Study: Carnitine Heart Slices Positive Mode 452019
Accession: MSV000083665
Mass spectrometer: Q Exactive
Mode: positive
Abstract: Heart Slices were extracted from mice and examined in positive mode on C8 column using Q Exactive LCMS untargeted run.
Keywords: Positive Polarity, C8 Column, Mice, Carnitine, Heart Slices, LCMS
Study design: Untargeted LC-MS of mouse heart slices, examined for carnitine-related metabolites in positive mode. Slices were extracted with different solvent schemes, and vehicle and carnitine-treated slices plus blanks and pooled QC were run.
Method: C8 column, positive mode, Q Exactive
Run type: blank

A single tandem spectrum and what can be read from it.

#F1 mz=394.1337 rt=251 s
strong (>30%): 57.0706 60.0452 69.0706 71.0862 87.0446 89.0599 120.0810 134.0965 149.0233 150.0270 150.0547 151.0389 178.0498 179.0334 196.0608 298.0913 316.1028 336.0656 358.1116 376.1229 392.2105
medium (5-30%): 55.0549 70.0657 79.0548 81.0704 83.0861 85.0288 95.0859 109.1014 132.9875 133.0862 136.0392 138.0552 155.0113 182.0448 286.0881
Likely formula C15H23NO11 ([M+H]+, ion C15H24NO11+). (p = 0.93).
Annotated peaks: 55.0549 = C4H7+; 57.0706 = C4H9+; 60.0452 = C2H6NO+; 69.0706 = C5H9+; 70.0657 = C4H8N+; 71.0862 = C5H11+; 79.0548 = C6H7+; 81.0704 = C6H9+; 83.0861 = C6H11+; 85.0288 = C4H5O2+; 87.0446 = C4H7O2+; 89.0599 = C4H9O2+; 95.0859 = C7H11+; 109.1014 = C8H13+; 120.0810 = C8H10N+; 133.0862 = C6H13O3+; 134.0965 = C9H12N+; 136.0392 = C7H6NO2+; 138.0552 = C7H8NO2+; 149.0233 = C8H5O3+; 150.0547 = C8H8NO2+; 151.0389 = C8H7O3+; 178.0498 = C9H8NO3+; 179.0334 = C9H7O4+; 182.0448 = C8H8NO4+; 196.0608 = C9H10NO4+; 316.1028 = C13H18NO8+; 376.1229 = C15H22NO10+
